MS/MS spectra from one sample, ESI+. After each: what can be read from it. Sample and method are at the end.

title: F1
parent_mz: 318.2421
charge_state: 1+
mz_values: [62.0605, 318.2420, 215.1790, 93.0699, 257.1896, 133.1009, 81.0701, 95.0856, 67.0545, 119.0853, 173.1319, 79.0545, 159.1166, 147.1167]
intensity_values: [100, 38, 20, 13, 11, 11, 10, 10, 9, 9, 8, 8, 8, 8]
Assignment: NAE 18:5, C20H31NO2, [M+H]+; N-acylethanolamine by its class-specific fragments. RT = 909 s

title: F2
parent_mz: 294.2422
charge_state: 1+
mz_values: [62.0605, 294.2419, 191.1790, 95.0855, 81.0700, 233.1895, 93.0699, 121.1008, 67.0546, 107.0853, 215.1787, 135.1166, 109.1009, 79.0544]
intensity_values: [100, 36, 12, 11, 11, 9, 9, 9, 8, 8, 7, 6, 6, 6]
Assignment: Fragments are those of a N-acylethanolamine. Mass fits NAE 16:3, C18H31NO2, as [M+H]+. RT = 909 s

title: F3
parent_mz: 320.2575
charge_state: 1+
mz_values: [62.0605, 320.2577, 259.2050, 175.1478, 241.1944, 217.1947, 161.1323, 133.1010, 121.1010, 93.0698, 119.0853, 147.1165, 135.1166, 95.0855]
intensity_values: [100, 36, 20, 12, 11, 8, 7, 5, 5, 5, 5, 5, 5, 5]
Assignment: Main product ions: 259.2050 C18H27O+, 175.1478 C13H19+, 62.0605 C2H8NO+. N-acylethanolamine; NAE 18:4; C20H33NO2; [M+H]+. RT = 911 s

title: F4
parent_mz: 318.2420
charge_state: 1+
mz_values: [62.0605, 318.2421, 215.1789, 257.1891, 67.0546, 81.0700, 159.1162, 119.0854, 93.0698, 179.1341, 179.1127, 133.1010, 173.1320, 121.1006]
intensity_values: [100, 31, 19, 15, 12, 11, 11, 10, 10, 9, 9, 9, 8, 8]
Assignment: Level 3: NAE 18:5 | C20H31NO2 | [M+H]+. Double-bond position and branching are not determined. RT = 911 s

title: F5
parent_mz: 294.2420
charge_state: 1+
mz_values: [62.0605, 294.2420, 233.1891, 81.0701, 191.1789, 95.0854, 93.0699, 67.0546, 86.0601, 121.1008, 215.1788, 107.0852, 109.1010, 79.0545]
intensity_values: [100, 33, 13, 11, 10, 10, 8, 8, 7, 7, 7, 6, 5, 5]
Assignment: Main product ions: 233.1891 C16H25O+, 191.1789 C14H23+, 81.0701 C6H9+, 62.0605 C2H8NO+. Lipid: NAE 16:3 (C18H31NO2, [M+H]+). RT = 912 s

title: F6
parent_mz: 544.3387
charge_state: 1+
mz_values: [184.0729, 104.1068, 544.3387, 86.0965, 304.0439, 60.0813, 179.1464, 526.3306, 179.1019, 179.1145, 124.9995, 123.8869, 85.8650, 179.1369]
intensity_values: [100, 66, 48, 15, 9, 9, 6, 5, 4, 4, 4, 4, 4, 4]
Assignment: Peaks explained: 184.0729 C5H15NO4P+, 104.1068 C5H14NO+, 86.0965 C5H12N+. lysophosphatidylcholine; LPC 20:4; C28H50NO7P; [M+H]+. RT = 913 s

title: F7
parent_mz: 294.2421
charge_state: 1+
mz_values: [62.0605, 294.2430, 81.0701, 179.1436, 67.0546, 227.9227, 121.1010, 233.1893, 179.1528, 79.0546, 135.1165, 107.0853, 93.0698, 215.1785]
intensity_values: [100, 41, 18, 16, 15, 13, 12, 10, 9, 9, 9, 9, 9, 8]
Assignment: Lipid: NAE 16:3 (C18H31NO2, [M+H]+). RT = 914 s

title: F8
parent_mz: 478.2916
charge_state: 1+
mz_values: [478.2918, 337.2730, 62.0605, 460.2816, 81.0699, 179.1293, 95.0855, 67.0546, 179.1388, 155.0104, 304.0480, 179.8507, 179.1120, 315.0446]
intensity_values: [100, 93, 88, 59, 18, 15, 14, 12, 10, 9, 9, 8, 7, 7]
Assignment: Lipid: LPE 18:2 (C23H44NO7P, [M+H]+). Double-bond position and branching are not determined. RT = 915 s

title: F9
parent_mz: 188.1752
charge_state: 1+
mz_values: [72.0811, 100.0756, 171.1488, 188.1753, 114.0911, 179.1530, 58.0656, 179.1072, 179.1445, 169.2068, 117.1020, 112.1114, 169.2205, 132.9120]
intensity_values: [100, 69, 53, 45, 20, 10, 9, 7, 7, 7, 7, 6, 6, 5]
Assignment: Peaks explained: 100.0756 C5H10NO+, 72.0811 C4H10N+. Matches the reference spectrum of N1-Acetylspermidine. Formula C9H21N3O, ion [M+H]+, structure C(CCN)CNCCCNC(C)=O. Compound class: Carboximidic acids and derivatives. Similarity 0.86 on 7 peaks. RT = 915 s

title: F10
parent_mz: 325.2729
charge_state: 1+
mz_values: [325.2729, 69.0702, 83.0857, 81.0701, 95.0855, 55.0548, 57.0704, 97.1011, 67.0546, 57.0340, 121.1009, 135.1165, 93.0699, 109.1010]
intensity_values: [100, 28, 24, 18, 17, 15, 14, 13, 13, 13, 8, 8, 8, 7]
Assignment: Ion C20H37O3+, likely [M+H-H2O]+ of C20H38O4; structure open. Likely class: Glycerolipids. RT = 916 s

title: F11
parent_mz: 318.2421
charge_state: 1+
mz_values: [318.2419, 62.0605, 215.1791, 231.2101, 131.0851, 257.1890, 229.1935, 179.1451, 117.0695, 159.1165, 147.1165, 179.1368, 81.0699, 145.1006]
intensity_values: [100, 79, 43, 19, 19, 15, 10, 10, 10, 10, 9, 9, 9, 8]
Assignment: Fragments: 231.2101 C17H27+, 215.1791 C16H23+, 131.0851 C10H11+, 62.0605 C2H8NO+. Lipid: NAE 18:5 (C20H31NO2, [M+H]+). RT = 917 s

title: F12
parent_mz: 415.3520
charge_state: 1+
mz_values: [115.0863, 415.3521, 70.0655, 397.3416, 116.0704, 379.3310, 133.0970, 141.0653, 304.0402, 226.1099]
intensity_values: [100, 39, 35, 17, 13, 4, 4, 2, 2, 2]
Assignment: Ion C23H47N2O4+, likely [M+H]+ of C23H46N2O4; structure open. Likely class: Carboxylic acids and derivatives. RT = 918 s.
Possible structures for C23H46N2O4 [M+H]+ (probability): 3-hydroxyoctadecanoyl ornithine, CCCCCCCCCCCCCCCC(O)CC(=O)NC(CCCN)C(=O)O: 19%; something else: 81%

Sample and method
Sample metadata: method: positive ionization, MS/MS, C18 HPLC-HRMS; run type: pooled QC
Project: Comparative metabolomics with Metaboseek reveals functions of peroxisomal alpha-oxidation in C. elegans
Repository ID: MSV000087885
